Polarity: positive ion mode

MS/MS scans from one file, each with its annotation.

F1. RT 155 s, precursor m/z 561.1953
561.1968 (100, C26H34NaO12+ (precursor)), 399.1427 (14, C20H24NaO7+ (C6H10O5 lost)), 351.1067 (7, C15H20NaO8+), 365.1212 (7, C16H22NaO8+ (C10H12O4 lost)), 202.0608 (7, C10H11NaO3+•), 96.8622 (6), 175.0373 (3, C8H8NaO3+), 219.0634 (3, C10H12NaO4+), 381.1205 (1, C18H21O9+ (C8H13NaO3 lost)), 309.0973 (1), 248.8608 (1)
Annotation: Likely formula C26H34O12 ([M+Na]+, ion C26H34NaO12+). Likely class: Lignan glycosides. Confidence 0.96.
Structure candidates for C26H34O12 [M+Na]+, most likely first: Citrusin A, COc1cc(C=CCO)ccc1OC(CO)C(O)c1ccc(OC2OC(CO)C(O)C(O)C2O)c(OC)c1 (45%); COc1cc(C(O)C(COC2OC(CO)C(O)C(O)C2O)Oc2ccc(C=CCO)cc2OC)ccc1O (4%); COc1ccc(C=CCO)cc1OC(CO)C(O)c1ccc(OC2OC(CO)C(O)C(O)C2O)c(OC)c1 (3%); something else (48%)

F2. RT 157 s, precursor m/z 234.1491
234.1497 (100, C14H20NO2+ (precursor)), 164.0712 (93, C9H10NO2+ (C5H10 lost)), 217.1231 (81, C14H17O2+ (NH3 lost)), 161.0603 (54, C10H9O2+ (C4H11N lost)), 175.0760 (49, C11H11O2+ (C3H9N lost)), 149.0603 (38, C9H9O2+ (C5H11N lost)), 199.1125 (11, C14H15O+ (H2O + NH3 lost)), 69.0710 (11, C5H9+ (C9H11NO2 lost)), 123.0447 (9, C7H7O2+ (C7H13N lost)), 157.0654 (8, C11H9O+ (C3H11NO lost)), 171.1173 (7, C13H15+ (CH5NO2 lost)), 147.0447 (7, C9H7O2+ (C5H13N lost)), 162.0681 (6), 189.0917 (6, C12H13O2+ (C2H7N lost)), 171.0811 (5, C12H11O+ (C2H9NO lost)), 129.0706 (5, C10H9+ (C4H11NO2 lost)), 131.0497 (5, C9H7O+ (C5H13NO lost)), 58.0663 (4, C3H8N+ (C11H12O2 lost)), 137.0603 (4, C8H9O2+ (C6H11N lost))
Annotation: The ion is C14H20NO2+. Confidence 1.00.

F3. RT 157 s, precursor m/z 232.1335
164.0714 (100, C9H10NO2+ (C5H8 lost)), 134.0608 (98, C8H8NO+ (C6H10O lost)), 232.1344 (77, C14H18NO2+ (precursor)), 203.1078 (29, C13H15O2+ (CH3N lost)), 204.1394 (24, C13H18NO+ (CO lost)), 161.0604 (16, C10H9O2+ (C4H9N lost)), 175.1128 (12, C12H15O+ (C2H3NO lost)), 162.0560 (12, C9H8NO2+ (C5H10 lost)), 96.8592 (11), 133.0657 (8, C9H9O+ (C5H9NO lost)), 162.9758 (7), 69.0711 (6, C5H9+ (C9H9NO2 lost)), 69.0347 (6, C4H5O+ (C10H13NO lost)), 163.0637 (5), 143.0863 (5, C11H11+ (C3H7NO2 lost)), 185.0972 (5, C13H13O+ (CH5NO lost)), 105.0707 (5, C8H9+ (C6H9NO2 lost)), 129.0702 (5, C10H9+ (C4H9NO2 lost)), 146.0612 (5, C9H8NO+ (C5H10O lost)), 157.1021 (5, C12H13+ (C2H5NO2 lost)), 117.0707 (5, C9H9+ (C5H9NO2 lost)), 96.8659 (4)
Annotation: The ion is C14H18NO2+. Confidence 0.96.

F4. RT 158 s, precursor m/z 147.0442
119.0499 (100, C8H7O+ (CO lost)), 147.0445 (69, C9H7O2+ (precursor)), 91.0551 (51, C7H7+ (C2O2 lost)), 96.8603 (8), 62.0168 (8), 138.1304 (4)
Annotation: The ion is C9H7O2+. Possibly formed in the source. Confidence 1.00.

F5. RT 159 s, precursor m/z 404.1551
207.0659 (100, C11H11O4+ (C6H15NO6 lost)), 225.0764 (52, C11H13O5+ (C6H13NO5 lost)), 175.0395 (27, C10H7O3+), 96.8615 (20), 162.9836 (18), 147.0450 (10, C9H7O2+), 119.0496 (8, C8H7O+), 162.9712 (6), 300.1776 (6), 192.0437 (5), 343.2160 (5), 164.0726 (4)
Annotation: Likely formula C17H22O10 ([M+NH4]+, ion C17H26NO10+). Confidence 0.96.
Structure candidates for C17H22O10 [M+NH4]+, most likely first: Sinapic acid O-glucoside, COc1cc(C=CC(=O)O)cc(OC)c1OC1OC(CO)C(O)C(O)C1O (44%); Sinapoylhexoside, COc1cc(C=CC(=O)OC2OC(CO)C(O)C(O)C2O)cc(OC)c1O (40%); something else (16%)

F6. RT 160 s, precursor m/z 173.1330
173.1336 (100, C13H17+ (precursor)), 131.0865 (34, C10H11+ (C3H6 lost)), 158.1099 (20, C12H14+•), 145.1021 (18, C11H13+ (C2H4 lost)), 119.0867 (7, C9H11+ (C4H6 lost)), 143.0859 (5, C11H11+ (C2H6 lost)), 129.0709 (3, C10H9+ (C3H8 lost)), 117.0709 (3, C9H9+ (C4H8 lost)), 91.0554 (3, C7H7+ (C6H10 lost)), 144.0944 (2), 96.8606 (2), 105.0712 (2, C8H9+ (C5H8 lost)), 171.1182 (2), 67.0555 (1, C5H7+ (C8H10 lost))
Annotation: The ion is C13H17+. Confidence 1.00.

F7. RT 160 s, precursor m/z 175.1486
175.1488 (100, C13H19+ (precursor)), 119.0863 (59, C9H11+ (C4H8 lost)), 133.1018 (38, C10H13+ (C3H6 lost)), 105.0707 (30, C8H9+ (C5H10 lost)), 147.1174 (13, C11H15+ (C2H4 lost)), 81.0709 (11, C6H9+ (C7H10 lost)), 69.0710 (9, C5H9+ (C8H10 lost)), 95.0864 (8, C7H11+ (C6H8 lost)), 107.0864 (7, C8H11+ (C5H8 lost)), 91.0551 (5, C7H7+ (C6H12 lost)), 55.0554 (5, C4H7+ (C9H12 lost)), 93.0709 (4, C7H9+ (C6H10 lost)), 83.0865 (3, C6H11+ (C7H8 lost)), 131.0860 (3, C10H11+ (C3H8 lost)), 96.8597 (2)
Annotation: The ion is C13H19+. Confidence 1.00.
Structure candidates for C13H20O [M+H-H2O]+, most likely first: 2,5,5-trimethyl-1,3,6,7-tetrahydronaphthalen-2-ol, CC1(O)CC=C2C(=CCCC2(C)C)C1 (12%); CC1=CC2=CC(O)CC(C)(C)C2CC1 (in silico) (3%); something else (85%)

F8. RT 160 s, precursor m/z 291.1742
132.0850 (100, C6H14NS+ (C7H13NO3 lost)), 84.0819 (49, C5H10N+), 291.1758 (36, C13H27N2O3S+ (precursor)), 96.8584 (12), 96.8655 (11), 61.0120 (5, C2H5S+), 159.1180 (4, C12H15+ (CH12N2O3S lost))
Annotation: Likely formula C13H26N2O3S ([M+H]+, ion C13H27N2O3S+). Confidence 0.99.

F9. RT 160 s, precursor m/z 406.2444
175.1488 (100, C13H19+), 173.1331 (57, C13H17+), 191.1437 (55, C13H19O+), 133.1017 (39, C10H13+), 119.0862 (17, C9H11+), 131.0862 (14, C10H11+), 107.0863 (13, C8H11+), 147.1173 (13, C11H15+), 135.1173 (11, C10H15+), 105.0706 (9, C8H9+), 145.1016 (7, C11H13+), 121.1019 (7, C9H13+), 209.1544 (7, C13H21O2+ (C6H15NO6 lost)), 149.1329 (6, C11H17+), 193.1593 (5, C13H21O+), 158.1097 (5), 95.0865 (4, C7H11+)
Annotation: The ion is C19H36NO8+. Confidence 0.99.

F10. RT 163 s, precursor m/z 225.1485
95.0863 (100, C7H11+ (C6H10O3 lost)), 123.0810 (31, C8H11O+ (C5H10O2 lost)), 149.0965 (30, C10H13O+ (C3H8O2 lost)), 119.0861 (18, C9H11+ (C4H10O3 lost)), 135.1172 (18, C10H15+ (C3H6O3 lost)), 67.0552 (13, C5H7+ (C8H14O3 lost)), 85.0657 (12, C5H9O+ (C8H12O2 lost)), 161.1330 (11, C12H17+ (CH2O2 + H2O lost)), 107.0861 (10, C8H11+ (C5H10O3 lost)), 189.1277 (10, C13H17O+ (2 H2O lost)), 123.1174 (10, C9H15+ (C4H6O3 lost)), 121.1018 (10, C9H13+ (C4H8O3 lost)), 113.0603 (9, C6H9O2+ (C7H12O lost)), 207.1383 (9, C13H19O2+ (H2O lost)), 165.1280 (8, C11H17O+ (C2H4O2 lost)), 147.1176 (7, C11H15+ (C2H6O3 lost)), 85.0294 (6, C4H5O2+ (C9H16O lost)), 96.8629 (6), 105.0703 (5, C8H9+ (C5H12O3 lost)), 151.1484 (5, C11H19+ (C2H2O3 lost)), 162.9759 (4), 93.0709 (4, C7H9+ (C6H12O3 lost))
Annotation: The ion is C13H21O3+. Confidence 1.00.

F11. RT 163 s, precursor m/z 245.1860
86.0974 (100, C5H12N+ (C7H13NO3 lost)), 245.1869 (6, C12H25N2O3+ (precursor))
Annotation: The ion is C12H25N2O3+. Likely class: Carboxylic acids and derivatives. Confidence 1.00.

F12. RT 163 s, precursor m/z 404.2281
207.1385 (100, C13H19O2+ (C6H15NO6 lost)), 95.0863 (33, C7H11+), 189.1279 (25, C13H17O+), 149.0965 (19, C10H13O+), 123.0810 (14, C8H11O+), 135.1172 (13, C10H15+), 161.1330 (11, C12H17+), 119.0860 (9, C9H11+), 147.1172 (8, C11H15+), 171.1173 (8, C13H15+), 163.1122 (6, C11H15O+), 113.0604 (6, C6H9O2+), 225.1487 (6, C13H21O3+ (C6H13NO5 lost)), 85.0657 (5, C5H9O+), 165.1281 (5, C11H17O+), 135.0810 (5, C9H11O+), 67.0553 (5, C5H7+), 107.0860 (4, C8H11+)
Annotation: The ion is C19H34NO8+. Confidence 1.00.

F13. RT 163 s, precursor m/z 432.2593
207.1385 (100, C13H19O2+), 149.0965 (20, C10H13O+), 95.0863 (20, C7H11+), 189.1278 (15, C13H17O+), 123.0808 (9, C8H11O+), 161.1328 (9, C12H17+), 225.1489 (8, C13H21O3+), 135.1172 (7, C10H15+), 163.1119 (6, C11H15O+), 113.0604 (5, C6H9O2+), 119.0862 (5, C9H11+), 85.0657 (5, C5H9O+), 165.1279 (4, C11H17O+)
Annotation: Likely formula C21H34O8 ([M+NH4]+, ion C21H38NO8+). Confidence 0.94.

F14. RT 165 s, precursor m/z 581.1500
299.0563 (100, C16H11O6+), 329.0671 (98, C17H13O7+), 449.1100 (97, C21H21O11+ (C5H8O4 lost)), 353.0669 (46, C19H13O7+), 431.0993 (35, C21H19O10+ (C5H10O5 lost)), 383.0783 (23, C20H15O8+ (C6H14O7 lost)), 395.0786 (16), 325.0720 (16, C18H13O6+), 413.0887 (14, C21H17O9+ (C5H12O6 lost)), 377.0677 (10), 339.0874 (10, C19H15O6+), 73.0295 (9, C3H5O2+), 365.0665 (8), 287.0561 (8, C15H11O6+), 57.0348 (6, C3H5O+), 311.0562 (6, C17H11O6+), 85.0295 (5, C4H5O2+)
Annotation: The ion is C26H29O15+. Likely class: Flavonoids. Confidence 1.00.

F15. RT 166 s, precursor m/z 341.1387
137.0603 (100, C8H9O2+), 323.1290 (90, C20H19O4+ (H2O lost)), 341.1391 (73, C20H21O5+ (precursor)), 291.1026 (69, C19H15O3+ (CH6O2 lost)), 271.0978 (51, C16H15O4+ (C4H6O lost)), 187.0762 (41, C12H11O2+ (C8H10O3 lost)), 270.0896 (39, C16H14O4+•), 217.0868 (25, C13H13O3+ (C7H8O2 lost)), 175.0759 (22, C11H11O2+ (C9H10O3 lost)), 189.0917 (21, C12H13O2+ (C8H8O3 lost)), 211.0763 (21, C14H11O2+ (C6H10O3 lost)), 263.1078 (21, C18H15O2+ (C2H6O3 lost)), 311.1290 (20, C19H19O4+ (CH2O lost)), 239.0711 (15, C15H11O3+ (C5H10O2 lost)), 248.0835 (14, C17H12O2+•), 279.1026 (13, C18H15O3+ (C2H6O2 lost)), 231.0811 (13, C17H11O+ (C3H10O4 lost)), 255.0659 (13, C15H11O4+ (C5H10O lost)), 276.0789 (12, C18H12O3+•), 283.0977 (12, C17H15O4+ (C3H6O lost)), 96.8649 (9), 256.0750 (8)
Annotation: The ion is C20H21O5+. Confidence 1.00.

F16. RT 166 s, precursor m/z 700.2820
175.0758 (100, C11H11O2+), 137.0600 (49, C8H9O2+), 235.0969 (48, C13H15O4+), 187.0758 (29, C12H11O2+), 205.0864 (19, C12H13O3+), 341.1389 (15, C20H21O5+), 143.0495 (9, C10H7O+), 160.0522 (7), 189.0914 (6, C12H13O2+), 323.1284 (6, C20H19O4+), 291.1018 (5, C19H15O3+), 85.0292 (5, C4H5O2+)
Annotation: [M+NH4]+ of Pinoresinol diglucoside (C32H42O16); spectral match. COc1cc(C2OCC3C(c4ccc(OC5OC(CO)C(O)C(O)C5O)c(OC)c4)OCC23)ccc1OC1OC(CO)C(O)C(O)C1O No standard was run, so an isomer is possible.

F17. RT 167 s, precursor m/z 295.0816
163.0396 (100, C9H7O3+ (C5H8O4 lost)), 115.0398 (88, C5H7O3+ (C9H8O4 lost)), 97.0293 (84, C5H5O2+ (C9H10O5 lost)), 69.0346 (47, C4H5O+), 295.0828 (43, C14H15O7+ (precursor)), 181.0502 (21, C9H9O4+ (C5H6O3 lost)), 133.0290 (11, C8H5O2+ (C6H10O5 lost)), 145.0291 (9, C9H5O2+ (C5H10O5 lost)), 179.0347 (5, C9H7O4+ (C5H8O3 lost)), 135.0446 (5, C8H7O2+ (C6H8O5 lost))
Annotation: The ion is C14H15O7+. Confidence 1.00.

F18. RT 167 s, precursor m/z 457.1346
295.0822 (100, C14H15O7+ (C6H10O5 lost)), 163.0396 (78, C9H7O3+), 115.0398 (58, C5H7O3+), 97.0293 (56, C5H5O2+), 69.0345 (27, C4H5O+), 181.0502 (15, C9H9O4+), 85.0295 (9, C4H5O2+), 145.0292 (5, C9H5O2+)
Annotation: The ion is C20H25O12+. Confidence 1.00.

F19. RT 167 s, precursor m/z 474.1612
295.0823 (100, C14H15O7+ (C6H13NO5 lost)), 163.0396 (55, C9H7O3+), 115.0398 (46, C5H7O3+), 97.0293 (38, C5H5O2+), 69.0346 (17, C4H5O+), 181.0502 (15, C9H9O4+)
Annotation: Likely formula C20H24O12 ([M+NH4]+, ion C20H28NO12+). Confidence 0.99.

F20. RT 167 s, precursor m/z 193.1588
175.1488 (100, C13H19+ (H2O lost)), 133.1017 (60, C10H13+ (C3H8O lost)), 83.0501 (45, C5H7O+ (C8H14 lost)), 119.0862 (42, C9H11+ (C4H10O lost)), 59.0502 (34, C3H7O+ (C10H14 lost)), 109.1019 (31, C8H13+ (C5H8O lost)), 95.0865 (27, C7H11+ (C6H10O lost)), 193.1592 (25, C13H21O+ (precursor)), 81.0709 (23, C6H9+ (C7H12O lost)), 135.1173 (21, C10H15+ (C3H6O lost)), 55.0553 (20, C4H7+ (C9H14O lost)), 137.0965 (18, C9H13O+ (C4H8 lost)), 147.1174 (14, C11H15+ (C2H6O lost)), 162.9794 (13), 105.0709 (12, C8H9+ (C5H12O lost)), 93.0709 (10, C7H9+ (C6H12O lost)), 69.0712 (9, C5H9+ (C8H12O lost)), 107.0863 (8, C8H11+ (C5H10O lost)), 67.0554 (7, C5H7+ (C8H14O lost)), 176.0840 (7), 151.1494 (6, C11H19+ (C2H2O lost)), 109.0658 (6, C7H9O+ (C6H12 lost))
Annotation: The ion is C13H21O+. Confidence 1.00.

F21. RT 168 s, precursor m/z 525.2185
201.1127 (100, C10H17O4+), 183.1022 (66, C10H15O3+), 137.0965 (52, C9H13O+), 165.0916 (37, C10H13O2+), 109.1020 (30, C8H13+), 155.1070 (29, C9H15O2+), 96.8607 (22), 162.9873 (8, C4H3O7+), 85.0296 (8, C4H5O2+), 300.1686 (5), 153.1494 (4), 125.0611 (4, C7H9O2+)
Annotation: The ion is C22H37O14+. Confidence 1.00.

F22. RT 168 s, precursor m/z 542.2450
201.1129 (100, C10H17O4+), 183.1023 (84, C10H15O3+), 137.0967 (56, C9H13O+), 165.0917 (52, C10H13O2+), 155.1073 (34, C9H15O2+), 109.1020 (26, C8H13+), 96.8613 (12), 85.0293 (11, C4H5O2+), 145.0504 (5, C6H9O4+), 125.0603 (5, C7H9O2+), 95.0866 (4, C7H11+)
Annotation: Likely formula C22H36O14 ([M+NH4]+, ion C22H40NO14+). Confidence 0.99.

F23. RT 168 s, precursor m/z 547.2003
223.0949 (100, C10H16NaO4+), 547.2018 (43, C22H36NaO14+ (precursor)), 385.1483 (39, C16H26NaO9+ (C6H10O5 lost))
Annotation: Likely formula C22H36O14 ([M+Na]+, ion C22H36NaO14+). Confidence 0.96.

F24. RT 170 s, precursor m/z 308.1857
308.1867 (100, C17H26NO4+ (precursor)), 149.0602 (40, C9H9O2+ (C8H17NO2 lost)), 163.0760 (13, C10H11O2+ (C7H15NO2 lost)), 273.1494 (8, C17H21O3+ (H2O + NH3 lost)), 131.0499 (7, C9H7O+ (C8H19NO3 lost)), 175.0755 (5, C11H11O2+ (C6H15NO2 lost)), 165.0553 (5, C9H9O3+ (C8H17NO lost)), 291.1602 (5, C17H23O4+ (NH3 lost)), 145.0658 (5, C10H9O+ (C7H17NO3 lost)), 255.1390 (4, C17H19O2+ (2 H2O + NH3 lost)), 137.0600 (4, C8H9O2+ (C9H17NO2 lost)), 123.0448 (3, C7H7O2+ (C10H19NO2 lost)), 161.0604 (3, C10H9O2+ (C7H17NO2 lost)), 162.9858 (3), 173.0603 (3), 189.0918 (2, C12H13O2+ (C5H13NO2 lost)), 290.1747 (2), 147.0447 (2, C9H7O2+ (C8H19NO2 lost)), 157.0650 (2, C11H9O+ (C6H17NO3 lost)), 96.8636 (2)
Annotation: The ion is C17H26NO4+. Confidence 0.99.

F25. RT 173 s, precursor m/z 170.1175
107.0861 (100, C8H11+ (CH5NO2 lost)), 97.1018 (97, C7H13+ (C2H3NO2 lost)), 125.0965 (85, C8H13O+ (CH3NO lost)), 83.0863 (63, C6H11+ (C3H5NO2 lost)), 55.0553 (51, C4H7+ (C5H9NO2 lost)), 124.1124 (51, C8H14N+ (CH2O2 lost)), 135.0808 (45, C9H11O+ (H2O + NH3 lost)), 170.1178 (42, C9H16NO2+ (precursor)), 79.0551 (40, C6H7+ (C3H9NO2 lost)), 67.0551 (32, C5H7+ (C4H9NO2 lost)), 142.1228 (25), 93.0706 (23, C7H9+ (C2H7NO2 lost)), 152.1067 (15), 81.0705 (15, C6H9+ (C3H7NO2 lost)), 86.0608 (14, C4H8NO+ (C5H8O lost)), 100.1130 (12, C6H14N+ (C3H2O2 lost)), 69.0346 (11, C4H5O+ (C5H11NO lost)), 153.0917 (11), 55.0190 (11, C3H3O+ (C6H13NO lost)), 109.1020 (9), 96.8625 (7), 69.0710 (7, C5H9+ (C4H7NO2 lost))
Annotation: Level 3: related to the [M+H-H2O]+ ion of Azelaic acid, O=C(O)CCCCCCCC(=O)O, with +HN -O (-0.9840 Da). Ion formula C9H16NO2+. The scaffold is a hypothesis.
